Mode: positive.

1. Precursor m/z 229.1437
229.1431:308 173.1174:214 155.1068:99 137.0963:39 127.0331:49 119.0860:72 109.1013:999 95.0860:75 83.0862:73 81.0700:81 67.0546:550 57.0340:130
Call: Likely formula C12H20O4 ([M+H]+, ion C12H21O4+). Estimated probability 0.96. Retention 258 s.
Peak assignments: 57.0340 C3H5O+; 67.0546 C5H7+; 81.0700 C6H9+; 83.0862 C6H11+; 95.0860 C7H11+; 109.1013 C8H13+; 119.0860 C9H11+; 155.1068 C9H15O2+ (loss of C3H6O2); 173.1174 C9H17O3+ (loss of C3H4O); 229.1431 precursor

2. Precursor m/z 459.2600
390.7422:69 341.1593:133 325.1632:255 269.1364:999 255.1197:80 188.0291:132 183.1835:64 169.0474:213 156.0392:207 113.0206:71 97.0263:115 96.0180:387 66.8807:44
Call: Unknown. Retention 270 s.

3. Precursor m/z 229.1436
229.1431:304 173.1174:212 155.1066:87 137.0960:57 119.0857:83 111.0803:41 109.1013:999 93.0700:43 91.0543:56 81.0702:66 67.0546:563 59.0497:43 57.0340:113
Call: Likely formula C12H20O4 ([M+H]+, ion C12H21O4+). Estimated probability 0.96. Retention 289 s.
Peak assignments: 57.0340 C3H5O+; 59.0497 C3H7O+; 67.0546 C5H7+; 81.0702 C6H9+; 91.0543 C7H7+; 93.0700 C7H9+; 109.1013 C8H13+; 111.0803 C7H11O+; 119.0857 C9H11+; 137.0960 C9H13O+ (loss of C3H8O3); 155.1066 C9H15O2+ (loss of C3H6O2); 173.1174 C9H17O3+ (loss of C3H4O); 229.1431 precursor

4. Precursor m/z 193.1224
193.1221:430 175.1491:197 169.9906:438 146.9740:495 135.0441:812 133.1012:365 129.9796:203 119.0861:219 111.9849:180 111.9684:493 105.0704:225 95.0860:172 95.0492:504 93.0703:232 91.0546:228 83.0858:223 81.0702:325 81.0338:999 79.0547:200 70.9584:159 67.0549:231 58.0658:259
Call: Composition C12H17O2+; not identified further. Estimated probability 0.98. Retention 310 s.
Peak assignments: 67.0549 C5H7+; 79.0547 C6H7+; 81.0338 C5H5O+; 81.0702 C6H9+; 83.0858 C6H11+; 91.0546 C7H7+; 93.0703 C7H9+; 95.0492 C6H7O+ (loss of C6H10O); 95.0860 C7H11+ (loss of C5H6O2); 105.0704 C8H9+ (loss of C4H8O2); 119.0861 C9H11+ (loss of C3H6O2); 133.1012 C10H13+ (loss of C2H4O2); 135.0441 C8H7O2+ (loss of C4H10); 193.1221 precursor

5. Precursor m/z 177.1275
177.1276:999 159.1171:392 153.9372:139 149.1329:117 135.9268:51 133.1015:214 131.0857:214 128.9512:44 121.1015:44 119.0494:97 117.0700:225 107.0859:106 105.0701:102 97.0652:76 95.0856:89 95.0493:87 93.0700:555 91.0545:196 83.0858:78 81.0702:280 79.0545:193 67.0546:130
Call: Composition C12H17O+; not identified further. Estimated probability 1.00. Retention 313 s.
Peak assignments: 67.0546 C5H7+; 79.0545 C6H7+ (loss of C6H10O); 81.0702 C6H9+ (loss of C6H8O); 83.0858 C6H11+ (loss of C6H6O); 91.0545 C7H7+ (loss of C5H10O); 93.0700 C7H9+ (loss of C5H8O); 95.0493 C6H7O+ (loss of C6H10); 95.0856 C7H11+ (loss of C5H6O); 97.0652 C6H9O+ (loss of C6H8); 105.0701 C8H9+ (loss of C4H8O); 107.0859 C8H11+ (loss of C4H6O); 117.0700 C9H9+ (loss of C3H8O); 119.0494 C8H7O+ (loss of C4H10); 121.1015 C9H13+ (loss of C3H4O); 131.0857 C10H11+ (loss of C2H6O); 133.1015 C10H13+ (loss of C2H4O); 149.1329 C11H17+ (loss of CO); 159.1171 C12H15+ (loss of H2O); 177.1276 precursor

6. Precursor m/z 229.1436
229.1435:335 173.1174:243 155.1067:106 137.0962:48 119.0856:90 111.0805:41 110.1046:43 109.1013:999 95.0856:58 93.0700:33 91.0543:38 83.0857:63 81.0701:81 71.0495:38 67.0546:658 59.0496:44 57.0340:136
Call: Likely formula C12H20O4 ([M+H]+, ion C12H21O4+). Estimated probability 0.96. Retention 319 s.
Peak assignments: 57.0340 C3H5O+; 59.0496 C3H7O+; 67.0546 C5H7+; 81.0701 C6H9+; 83.0857 C6H11+; 95.0856 C7H11+; 109.1013 C8H13+; 111.0805 C7H11O+; 119.0856 C9H11+; 137.0962 C9H13O+ (loss of C3H8O3); 155.1067 C9H15O2+ (loss of C3H6O2); 173.1174 C9H17O3+ (loss of C3H4O); 229.1435 precursor

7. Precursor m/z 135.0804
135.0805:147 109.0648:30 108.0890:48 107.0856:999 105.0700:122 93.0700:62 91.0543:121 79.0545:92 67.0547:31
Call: Composition C9H11O+; not identified further. Likely class: Benzene and substituted derivatives. Estimated probability 1.00. Retention 333 s.
Peak assignments: 79.0545 C6H7+ (loss of C3H4O); 91.0543 C7H7+ (loss of C2H4O); 93.0700 C7H9+ (loss of C2H2O); 105.0700 C8H9+ (loss of CH2O); 107.0856 C8H11+ (loss of CO); 135.0805 precursor

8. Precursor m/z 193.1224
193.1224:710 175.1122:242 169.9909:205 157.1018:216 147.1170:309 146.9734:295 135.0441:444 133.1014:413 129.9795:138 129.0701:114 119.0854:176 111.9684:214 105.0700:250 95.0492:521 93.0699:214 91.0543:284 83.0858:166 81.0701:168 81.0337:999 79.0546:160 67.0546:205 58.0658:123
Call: Composition C12H17O2+; not identified further. Estimated probability 0.98. Retention 341 s.
Peak assignments: 67.0546 C5H7+; 79.0546 C6H7+; 81.0337 C5H5O+; 81.0701 C6H9+; 83.0858 C6H11+; 91.0543 C7H7+; 93.0699 C7H9+; 95.0492 C6H7O+ (loss of C6H10O); 105.0700 C8H9+ (loss of C4H8O2); 119.0854 C9H11+ (loss of C3H6O2); 129.0701 C10H9+ (loss of C2H8O2); 133.1014 C10H13+ (loss of C2H4O2); 135.0441 C8H7O2+ (loss of C4H10); 147.1170 C11H15+ (loss of CH2O2); 157.1018 C12H13+ (loss of 2 H2O); 175.1122 C12H15O+ (loss of H2O); 193.1224 precursor

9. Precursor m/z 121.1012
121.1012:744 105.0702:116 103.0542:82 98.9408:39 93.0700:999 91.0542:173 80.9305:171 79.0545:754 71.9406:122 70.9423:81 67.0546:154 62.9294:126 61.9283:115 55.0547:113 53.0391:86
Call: Composition C9H13+; not identified further. May be an in-source fragment. Estimated probability 1.00. Retention 349 s.
Peak assignments: 53.0391 C4H5+ (loss of C5H8); 55.0547 C4H7+ (loss of C5H6); 67.0546 C5H7+ (loss of C4H6); 79.0545 C6H7+ (loss of C3H6); 91.0542 C7H7+ (loss of C2H6); 93.0700 C7H9+ (loss of C2H4); 105.0702 C8H9+ (loss of CH4); 121.1012 precursor

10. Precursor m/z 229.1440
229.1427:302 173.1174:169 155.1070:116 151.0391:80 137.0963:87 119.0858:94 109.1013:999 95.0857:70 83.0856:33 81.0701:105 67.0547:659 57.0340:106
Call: Likely formula C12H20O4 ([M+H]+, ion C12H21O4+). Estimated probability 0.95. Retention 350 s.
Peak assignments: 57.0340 C3H5O+; 67.0547 C5H7+; 81.0701 C6H9+; 95.0857 C7H11+; 109.1013 C8H13+; 119.0858 C9H11+; 137.0963 C9H13O+ (loss of C3H8O3); 155.1070 C9H15O2+ (loss of C3H6O2); 173.1174 C9H17O3+ (loss of C3H4O); 229.1427 precursor

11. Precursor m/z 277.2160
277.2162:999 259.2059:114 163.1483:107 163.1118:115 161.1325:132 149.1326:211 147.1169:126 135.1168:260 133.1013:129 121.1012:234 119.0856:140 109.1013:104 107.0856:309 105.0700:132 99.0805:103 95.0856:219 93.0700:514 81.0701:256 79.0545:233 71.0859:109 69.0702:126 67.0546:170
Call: Composition C18H29O2+; not identified further. Estimated probability 1.00. Retention 353 s.
Peak assignments: 67.0546 C5H7+; 69.0702 C5H9+; 71.0859 C5H11+; 79.0545 C6H7+; 81.0701 C6H9+; 93.0700 C7H9+; 95.0856 C7H11+; 99.0805 C6H11O+; 105.0700 C8H9+; 107.0856 C8H11+; 109.1013 C8H13+; 119.0856 C9H11+; 121.1012 C9H13+; 133.1013 C10H13+; 135.1168 C10H15+; 147.1169 C11H15+; 149.1326 C11H17+; 161.1325 C12H17+; 163.1118 C11H15O+; 163.1483 C12H19+; 259.2059 C18H27O+ (loss of H2O); 277.2162 precursor

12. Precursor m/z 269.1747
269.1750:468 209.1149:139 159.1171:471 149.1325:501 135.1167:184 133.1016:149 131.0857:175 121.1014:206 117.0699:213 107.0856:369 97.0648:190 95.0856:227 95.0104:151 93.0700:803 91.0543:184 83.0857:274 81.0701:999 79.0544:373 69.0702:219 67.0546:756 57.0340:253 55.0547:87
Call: Composition C15H25O4+; not identified further. Estimated probability 1.00. Retention 354 s.
Peak assignments: 55.0547 C4H7+; 57.0340 C3H5O+; 67.0546 C5H7+; 69.0702 C5H9+; 79.0544 C6H7+; 81.0701 C6H9+; 83.0857 C6H11+; 91.0543 C7H7+; 93.0700 C7H9+; 95.0856 C7H11+; 97.0648 C6H9O+; 107.0856 C8H11+; 117.0699 C9H9+; 121.1014 C9H13+; 131.0857 C10H11+; 133.1016 C10H13+; 135.1167 C10H15+; 149.1325 C11H17+; 159.1171 C12H15+; 269.1750 precursor

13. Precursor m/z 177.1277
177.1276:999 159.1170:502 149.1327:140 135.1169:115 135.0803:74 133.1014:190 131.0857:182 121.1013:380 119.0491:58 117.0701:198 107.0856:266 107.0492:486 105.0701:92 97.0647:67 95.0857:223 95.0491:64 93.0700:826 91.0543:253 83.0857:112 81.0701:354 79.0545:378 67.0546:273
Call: Composition C12H17O+; not identified further. Estimated probability 1.00. Retention 357 s.
Peak assignments: 67.0546 C5H7+; 79.0545 C6H7+ (loss of C6H10O); 81.0701 C6H9+ (loss of C6H8O); 83.0857 C6H11+ (loss of C6H6O); 91.0543 C7H7+ (loss of C5H10O); 93.0700 C7H9+ (loss of C5H8O); 95.0491 C6H7O+ (loss of C6H10); 95.0857 C7H11+ (loss of C5H6O); 97.0647 C6H9O+ (loss of C6H8); 105.0701 C8H9+ (loss of C4H8O); 107.0492 C7H7O+ (loss of C5H10); 107.0856 C8H11+ (loss of C4H6O); 117.0701 C9H9+ (loss of C3H8O); 119.0491 C8H7O+ (loss of C4H10); 121.1013 C9H13+ (loss of C3H4O); 131.0857 C10H11+ (loss of C2H6O); 133.1014 C10H13+ (loss of C2H4O); 135.0803 C9H11O+ (loss of C3H6); 135.1169 C10H15+ (loss of C2H2O); 149.1327 C11H17+ (loss of CO); 159.1170 C12H15+ (loss of H2O); 177.1276 precursor

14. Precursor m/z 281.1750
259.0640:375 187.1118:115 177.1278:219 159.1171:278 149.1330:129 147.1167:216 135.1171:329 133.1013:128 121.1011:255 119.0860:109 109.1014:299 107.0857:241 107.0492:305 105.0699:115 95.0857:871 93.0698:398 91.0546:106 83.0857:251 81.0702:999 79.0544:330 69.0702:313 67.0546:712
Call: Composition C16H25O4+; not identified further. Estimated probability 0.99. Retention 368 s.
Candidates for C16H24O4 [M+H]+, with the chance of each: CC1CCCC=CC2CC(O)CC2C(O)C=CC(=O)O1: 0.14; C#CCCCCCCCCC1C(=O)OC(C)(C)OC1=O (in silico): 0.03; not listed: 0.83
Peak assignments: 67.0546 C5H7+; 69.0702 C5H9+; 79.0544 C6H7+; 81.0702 C6H9+; 83.0857 C6H11+; 91.0546 C7H7+; 93.0698 C7H9+; 95.0857 C7H11+; 105.0699 C8H9+; 107.0492 C7H7O+; 107.0857 C8H11+; 109.1014 C8H13+; 119.0860 C9H11+; 121.1011 C9H13+; 133.1013 C10H13+; 135.1171 C10H15+; 147.1167 C11H15+; 149.1330 C11H17+; 159.1171 C12H15+; 177.1278 C12H17O+; 187.1118 C13H15O+ (loss of C3H10O3)

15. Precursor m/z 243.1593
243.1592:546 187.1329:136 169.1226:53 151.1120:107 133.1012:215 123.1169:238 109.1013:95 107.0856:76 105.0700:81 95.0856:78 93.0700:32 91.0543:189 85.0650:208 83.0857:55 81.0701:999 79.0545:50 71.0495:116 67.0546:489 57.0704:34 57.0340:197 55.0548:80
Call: Composition C13H23O4+; not identified further. Estimated probability 1.00. Retention 376 s.
Candidates for C13H22O4 [M+H]+, with the chance of each: O=C(CCCCCCCC1CO1)OCC1CO1 (in silico): 0.08; not listed: 0.92
Peak assignments: 55.0548 C4H7+; 57.0340 C3H5O+; 67.0546 C5H7+; 71.0495 C4H7O+; 79.0545 C6H7+; 81.0701 C6H9+; 83.0857 C6H11+; 85.0650 C5H9O+; 91.0543 C7H7+; 95.0856 C7H11+; 105.0700 C8H9+; 107.0856 C8H11+; 109.1013 C8H13+; 123.1169 C9H15+; 133.1012 C10H13+; 151.1120 C10H15O+ (loss of C3H8O3); 169.1226 C10H17O2+ (loss of C3H6O2); 187.1329 C10H19O3+ (loss of C3H4O); 243.1592 precursor

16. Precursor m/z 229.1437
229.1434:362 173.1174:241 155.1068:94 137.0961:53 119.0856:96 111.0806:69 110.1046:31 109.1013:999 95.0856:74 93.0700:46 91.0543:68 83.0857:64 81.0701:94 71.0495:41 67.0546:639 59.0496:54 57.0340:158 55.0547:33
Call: Likely formula C12H20O4 ([M+H]+, ion C12H21O4+). Estimated probability 0.96. Retention 380 s.
Peak assignments: 57.0340 C3H5O+; 59.0496 C3H7O+; 67.0546 C5H7+; 71.0495 C4H7O+; 81.0701 C6H9+; 83.0857 C6H11+; 91.0543 C7H7+; 93.0700 C7H9+; 95.0856 C7H11+; 109.1013 C8H13+; 111.0806 C7H11O+; 119.0856 C9H11+; 137.0961 C9H13O+ (loss of C3H8O3); 155.1068 C9H15O2+ (loss of C3H6O2); 173.1174 C9H17O3+ (loss of C3H4O); 229.1434 precursor

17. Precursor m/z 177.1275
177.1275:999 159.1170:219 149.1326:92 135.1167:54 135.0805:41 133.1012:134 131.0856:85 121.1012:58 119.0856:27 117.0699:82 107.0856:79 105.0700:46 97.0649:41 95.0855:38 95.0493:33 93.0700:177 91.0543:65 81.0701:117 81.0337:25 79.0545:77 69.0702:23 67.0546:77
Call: Composition C12H17O+; not identified further. Estimated probability 1.00. Retention 388 s.
Peak assignments: 67.0546 C5H7+; 69.0702 C5H9+; 79.0545 C6H7+ (loss of C6H10O); 81.0337 C5H5O+ (loss of C7H12); 81.0701 C6H9+ (loss of C6H8O); 91.0543 C7H7+ (loss of C5H10O); 93.0700 C7H9+ (loss of C5H8O); 95.0493 C6H7O+ (loss of C6H10); 95.0855 C7H11+ (loss of C5H6O); 97.0649 C6H9O+ (loss of C6H8); 105.0700 C8H9+ (loss of C4H8O); 107.0856 C8H11+ (loss of C4H6O); 117.0699 C9H9+ (loss of C3H8O); 119.0856 C9H11+ (loss of C3H6O); 121.1012 C9H13+ (loss of C3H4O); 131.0856 C10H11+ (loss of C2H6O); 133.1012 C10H13+ (loss of C2H4O); 135.0805 C9H11O+ (loss of C3H6); 135.1167 C10H15+ (loss of C2H2O); 149.1326 C11H17+ (loss of CO); 159.1170 C12H15+ (loss of H2O); 177.1275 precursor

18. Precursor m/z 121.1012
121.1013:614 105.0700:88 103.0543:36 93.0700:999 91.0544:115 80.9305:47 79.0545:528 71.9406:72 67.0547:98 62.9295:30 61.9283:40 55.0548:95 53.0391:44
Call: Composition C9H13+; not identified further. Estimated probability 1.00. Retention 391 s.
Peak assignments: 53.0391 C4H5+ (loss of C5H8); 55.0548 C4H7+ (loss of C5H6); 67.0547 C5H7+ (loss of C4H6); 79.0545 C6H7+ (loss of C3H6); 91.0544 C7H7+ (loss of C2H6); 93.0700 C7H9+ (loss of C2H4); 105.0700 C8H9+ (loss of CH4); 121.1013 precursor

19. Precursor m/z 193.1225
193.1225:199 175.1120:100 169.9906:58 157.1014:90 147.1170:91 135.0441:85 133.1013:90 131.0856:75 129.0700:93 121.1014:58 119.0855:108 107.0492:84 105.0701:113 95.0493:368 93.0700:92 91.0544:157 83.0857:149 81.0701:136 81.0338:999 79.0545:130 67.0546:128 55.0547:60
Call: Composition C12H17O2+; not identified further. Estimated probability 1.00. Retention 403 s.
Peak assignments: 55.0547 C4H7+; 67.0546 C5H7+; 79.0545 C6H7+; 81.0338 C5H5O+; 81.0701 C6H9+; 83.0857 C6H11+; 91.0544 C7H7+; 93.0700 C7H9+; 95.0493 C6H7O+ (loss of C6H10O); 105.0701 C8H9+ (loss of C4H8O2); 107.0492 C7H7O+ (loss of C5H10O); 119.0855 C9H11+ (loss of C3H6O2); 121.1014 C9H13+ (loss of C3H4O2); 129.0700 C10H9+ (loss of C2H8O2); 131.0856 C10H11+ (loss of C2H6O2); 133.1013 C10H13+ (loss of C2H4O2); 135.0441 C8H7O2+ (loss of C4H10); 147.1170 C11H15+ (loss of CH2O2); 157.1014 C12H13+ (loss of 2 H2O); 175.1120 C12H15O+ (loss of H2O); 193.1225 precursor

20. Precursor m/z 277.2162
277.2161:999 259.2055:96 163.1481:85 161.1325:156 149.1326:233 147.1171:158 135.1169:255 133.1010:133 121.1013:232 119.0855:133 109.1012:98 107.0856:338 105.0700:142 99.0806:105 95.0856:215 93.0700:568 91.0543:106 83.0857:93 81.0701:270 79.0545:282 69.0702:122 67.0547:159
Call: Composition C18H29O2+; not identified further. Estimated probability 1.00. Retention 408 s.
Peak assignments: 67.0547 C5H7+; 69.0702 C5H9+; 79.0545 C6H7+; 81.0701 C6H9+; 83.0857 C6H11+; 91.0543 C7H7+; 93.0700 C7H9+; 95.0856 C7H11+; 99.0806 C6H11O+; 105.0700 C8H9+; 107.0856 C8H11+; 109.1012 C8H13+; 119.0855 C9H11+; 121.1013 C9H13+; 133.1010 C10H13+; 135.1169 C10H15+; 147.1171 C11H15+; 149.1326 C11H17+; 161.1325 C12H17+; 163.1481 C12H19+; 259.2055 C18H27O+ (loss of H2O); 277.2161 precursor

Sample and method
Species: Mus musculus
Acquired on: Q Exactive
This injection: method: C18 reverse phase, positive ESI, Q Exactive; extract: methanol-water (1:1); material: uterus; sex: female
Title: ABX 3D Mouse Plates 17-21
Accession: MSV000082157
